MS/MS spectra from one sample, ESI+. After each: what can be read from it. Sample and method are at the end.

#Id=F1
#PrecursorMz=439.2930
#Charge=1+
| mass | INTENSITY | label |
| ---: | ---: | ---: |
| 70.0660 | 999 | C4H8N+ |
| 86.0972 | 321 | C5H12N+ |
| 98.0607 | 56 | C5H8NO+ |
| 116.0712 | 101 | C5H10NO2+ |
| 126.0553 | 72 | C6H8NO2+ |
| 183.1499 | 452 | C10H19N2O+ |
| 211.1447 | 599 | C11H19N2O2+ |
| 229.1553 | 540 | C11H21N2O3+ |
| 324.2291 | 173 | C17H30N3O3+ loss of C5H9NO2 |
| 326.2082 | 504 | C16H28N3O4+ loss of C6H11NO |
| 439.2927 | 314 | C22H39N4O5+ (precursor) |
Call: Likely formula C22H38N4O5 ([M+H]+, ion C22H39N4O5+). Likely class: Polypeptides. It comes off at 9.1 min.
Possible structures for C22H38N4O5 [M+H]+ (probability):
CC(C)CC(N)C(=O)N1CCCC1C(=O)N1CCCC1C(=O)NC(CC(C)C)C(=O)O (0.04)
CCC(C)C(NC(=O)C1CCCN1C(=O)C1CCCN1C(=O)C(N)CC(C)C)C(=O)O (in silico) (0.04)
CCC(C)C(N)C(=O)N1CCCC1C(=O)N1CCCC1C(=O)NC(C(=O)O)C(C)CC (in silico) (0.03)
CCC(C)C(N)C(=O)N1CCCC1C(=O)N1CCCC1C(=O)NC(CC(C)C)C(=O)O (in silico) (0.03)
not listed (0.86)

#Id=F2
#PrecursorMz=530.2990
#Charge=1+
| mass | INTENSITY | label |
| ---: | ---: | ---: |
| 70.0660 | 777 | C4H8N+ |
| 120.0813 | 122 | C8H10N+ |
| 127.0871 | 337 | C6H11N2O+ |
| 155.0819 | 390 | C7H11N2O2+ |
| 217.1340 | 41 | C13H17N2O+ |
| 229.1552 | 999 | C11H21N2O3+ |
| 284.1402 | 43 | C16H18N3O2+ |
| 302.1505 | 48 | C16H20N3O3+ |
Call: Likely formula C27H39N5O6 ([M+H]+, ion C27H40N5O6+). Likely class: Polypeptides. It comes off at 9.2 min.
Possible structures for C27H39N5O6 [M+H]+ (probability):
CCC(C)C(NC(=O)C1CCCN1C(=O)C(Cc1ccccc1)NC(=O)C1CCCN1C(=O)CN)C(=O)O (0.49)
CC(C)CC(NC(=O)C1CCCN1C(=O)C(Cc1ccccc1)NC(=O)C1CCCN1C(=O)CN)C(=O)O (0.21)
not listed (0.30)

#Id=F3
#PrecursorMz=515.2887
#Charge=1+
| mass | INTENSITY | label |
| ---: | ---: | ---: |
| 70.0660 | 999 | C4H8N+ |
| 112.0763 | 386 | C6H10NO+ |
| 140.0710 | 492 | C7H10NO2+ |
| 183.1499 | 61 | C10H19N2O+ |
| 229.1552 | 879 | C11H21N2O3+ |
Call: Composition C27H39N4O6+; not identified further. It comes off at 9.2 min.

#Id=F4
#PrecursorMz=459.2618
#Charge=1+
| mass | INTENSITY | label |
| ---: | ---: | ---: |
| 70.0660 | 999 | C4H8N+ |
| 72.0817 | 138 | C4H10N+ |
| 86.0972 | 83 | C5H12N+ |
| 98.0607 | 94 | C5H8NO+ |
| 126.0554 | 87 | C6H8NO2+ |
| 169.1341 | 282 | C9H17N2O+ |
| 197.1292 | 293 | C10H17N2O2+ |
| 263.1398 | 390 | C14H19N2O3+ loss of C10H16N2O2 |
| 360.1928 | 372 | C19H26N3O4+ loss of C5H9NO |
Call: Likely formula C24H34N4O5 ([M+H]+, ion C24H35N4O5+). Likely class: Polypeptides. It comes off at 9.2 min.
Possible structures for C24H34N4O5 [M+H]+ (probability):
CC(C)C(N)C(=O)N1CCCC1C(=O)N1CCCC1C(=O)NC(Cc1ccccc1)C(=O)O (in silico) (0.22)
not listed (0.78)

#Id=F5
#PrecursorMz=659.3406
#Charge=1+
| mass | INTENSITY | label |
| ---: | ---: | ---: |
| 70.0660 | 999 | C4H8N+ |
| 71.0695 | 54 |  |
| 72.0817 | 58 | C4H10N+ |
| 120.0812 | 198 | C8H10N+ |
| 141.1026 | 222 | C7H13N2O+ |
| 155.0818 | 71 | C7H11N2O2+ |
| 169.0978 | 163 | C8H13N2O2+ |
| 171.1499 | 53 | C9H19N2O+ |
| 183.1134 | 47 | C9H15N2O2+ |
| 199.1084 | 196 | C9H15N2O3+ |
| 217.1337 | 97 | C13H17N2O+ |
| 227.1033 | 252 | C10H15N2O4+ |
| 229.1189 | 106 | C10H17N2O4+ |
| 229.1551 | 114 | C11H21N2O3+ |
| 245.1147 | 41 |  |
| 245.1294 | 80 | C14H17N2O2+ |
| 263.1396 | 164 | C14H19N2O3+ |
| 264.1428 | 86 |  |
| 316.1664 | 68 | C17H22N3O3+ |
| 344.1826 | 480 | C15H26N3O6+ |
| 360.1926 | 311 | C19H26N3O4+ |
| 361.1958 | 217 | C28H25+ |
| 362.1980 | 144 |  |
| 491.2506 | 79 | C24H35N4O7+ loss of C8H12N2O2 |
| 659.3419 | 131 | C32H47N6O9+ (precursor) |
Call: Likely formula C32H46N6O9 ([M+H]+, ion C32H47N6O9+). It comes off at 9.3 min.

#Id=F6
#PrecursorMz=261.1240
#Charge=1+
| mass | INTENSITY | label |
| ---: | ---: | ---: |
| 70.0660 | 777 | C4H8N+ pyrrolinium (proline/pyrrolidine immonium) |
| 98.0607 | 135 | C5H8NO+ loss of C9H9NO2 |
| 107.0498 | 257 | C7H7O+ hydroxybenzyl |
| 136.0761 | 829 | C8H10NO+ tyrosine immonium |
| 147.0444 | 44 | C9H7O2+ loss of C5H10N2O |
| 154.0742 | 74 |  |
| 155.0819 | 125 | C7H11N2O2+ from *C1N=C(O)C2CCCN2C1=O |
| 233.1292 | 81 | C13H17N2O2+ loss of CO |
| 261.1241 | 999 | C14H17N2O3+ (precursor) |
Call: Neutral formula C14H16N2O3 ([M+H]+); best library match cyclo(tyrosyl-prolyl), SMILES c1cc(CC2N=C(O)C3CCCN3C2=O)ccc1O. (Carboxylic acids and derivatives). It comes off at 9.3 min.

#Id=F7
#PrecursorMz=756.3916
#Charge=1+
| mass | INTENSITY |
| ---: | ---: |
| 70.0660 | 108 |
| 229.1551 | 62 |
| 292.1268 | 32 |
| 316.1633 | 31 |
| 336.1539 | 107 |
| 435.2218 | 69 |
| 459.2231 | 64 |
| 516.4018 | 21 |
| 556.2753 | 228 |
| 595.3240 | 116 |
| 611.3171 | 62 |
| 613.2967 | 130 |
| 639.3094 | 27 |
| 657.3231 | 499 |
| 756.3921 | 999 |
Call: Not annotated. It comes off at 9.4 min.

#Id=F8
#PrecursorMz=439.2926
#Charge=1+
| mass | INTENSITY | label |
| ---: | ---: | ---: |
| 70.0660 | 999 | C4H8N+ |
| 72.0817 | 71 | C4H10N+ |
| 74.0609 | 75 | C3H8NO+ |
| 86.0972 | 202 | C5H12N+ |
| 98.0608 | 48 | C5H8NO+ |
| 116.0712 | 51 | C5H10NO2+ |
| 126.0555 | 43 | C6H8NO2+ |
| 169.1341 | 76 | C9H17N2O+ |
| 171.1132 | 51 | C8H15N2O2+ |
| 183.1498 | 224 | C10H19N2O+ |
| 197.1656 | 55 | C11H21N2O+ |
| 211.1447 | 247 | C11H19N2O2+ |
| 215.1396 | 100 | C10H19N2O3+ |
| 225.1607 | 49 | C12H21N2O2+ |
| 229.1553 | 282 | C11H21N2O3+ |
| 326.2082 | 222 | C16H28N3O4+ loss of C6H11NO |
| 382.1751 | 61 |  |
| 388.7207 | 80 |  |
| 439.2928 | 80 | C22H39N4O5+ (precursor) |
Call: Likely formula C22H38N4O5 ([M+H]+, ion C22H39N4O5+). It comes off at 9.5 min.

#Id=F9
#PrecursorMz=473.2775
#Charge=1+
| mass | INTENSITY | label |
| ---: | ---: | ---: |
| 70.0660 | 788 | C4H8N+ |
| 86.0972 | 112 | C5H12N+ |
| 120.0813 | 50 | C8H10N+ |
| 183.1496 | 40 | C10H19N2O+ |
| 217.1341 | 200 | C13H17N2O+ |
| 229.1553 | 999 | C11H21N2O3+ |
| 245.1290 | 126 | C14H17N2O2+ |
| 473.2766 | 50 | C25H37N4O5+ (precursor) |
Call: Likely formula C25H36N4O5 ([M+H]+, ion C25H37N4O5+). Likely class: Polypeptides. It comes off at 9.5 min.
Possible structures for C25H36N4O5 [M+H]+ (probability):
CCC(C)C(NC(=O)C1CCCN1C(=O)C(Cc1ccccc1)NC(=O)C1CCCN1)C(=O)O (in silico) (0.16)
CC(C)CC(NC(=O)C1CCCN1C(=O)C(Cc1ccccc1)NC(=O)C1CCCN1)C(=O)O (in silico) (0.05)
not listed (0.79)

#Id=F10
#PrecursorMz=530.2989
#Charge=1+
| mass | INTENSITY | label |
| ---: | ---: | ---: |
| 70.0660 | 999 | C4H8N+ |
| 120.0814 | 112 | C8H10N+ |
| 127.0872 | 459 | C6H11N2O+ |
| 155.0820 | 343 | C7H11N2O2+ |
| 183.1498 | 44 | C10H19N2O+ |
| 229.1553 | 747 | C11H21N2O3+ |
| 284.1402 | 43 | C16H18N3O2+ |
Call: Likely formula C27H39N5O6 ([M+H]+, ion C27H40N5O6+). Likely class: Polypeptides. It comes off at 9.5 min.
Possible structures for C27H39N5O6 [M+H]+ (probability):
CCC(C)C(NC(=O)C1CCCN1C(=O)C(Cc1ccccc1)NC(=O)C1CCCN1C(=O)CN)C(=O)O (0.49)
CC(C)CC(NC(=O)C1CCCN1C(=O)C(Cc1ccccc1)NC(=O)C1CCCN1C(=O)CN)C(=O)O (0.21)
not listed (0.30)

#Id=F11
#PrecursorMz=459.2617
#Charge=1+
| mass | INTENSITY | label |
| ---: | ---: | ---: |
| 70.0660 | 999 | C4H8N+ |
| 72.0817 | 146 | C4H10N+ |
| 86.0971 | 56 | C5H12N+ |
| 98.0608 | 95 | C5H8NO+ |
| 126.0555 | 58 | C6H8NO2+ |
| 169.1341 | 215 | C9H17N2O+ |
| 197.1290 | 131 | C10H17N2O2+ |
| 263.1399 | 386 | C14H19N2O3+ loss of C10H16N2O2 |
| 360.1925 | 235 | C19H26N3O4+ loss of C5H9NO |
| 459.2624 | 54 | C24H35N4O5+ (precursor) |
Call: Likely formula C24H34N4O5 ([M+H]+, ion C24H35N4O5+). Likely class: Polypeptides. It comes off at 9.6 min.
Possible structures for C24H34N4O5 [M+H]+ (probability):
CC(C)C(N)C(=O)N1CCCC1C(=O)N1CCCC1C(=O)NC(Cc1ccccc1)C(=O)O (in silico) (0.22)
not listed (0.78)

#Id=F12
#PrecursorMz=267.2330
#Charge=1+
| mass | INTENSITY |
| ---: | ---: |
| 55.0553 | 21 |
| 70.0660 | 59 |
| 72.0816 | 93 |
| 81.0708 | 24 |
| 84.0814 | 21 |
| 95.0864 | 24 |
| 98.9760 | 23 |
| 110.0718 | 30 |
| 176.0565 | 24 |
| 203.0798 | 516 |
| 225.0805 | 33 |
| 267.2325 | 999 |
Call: No annotation. It comes off at 9.6 min.

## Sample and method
Organism: Pseudomonas plecoglossicida
Mass spectrometer: Q Exactive
Preparation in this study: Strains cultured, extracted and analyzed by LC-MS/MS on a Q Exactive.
Strain: YNA158
Study: Tiny Earth JGI strains Batch 1
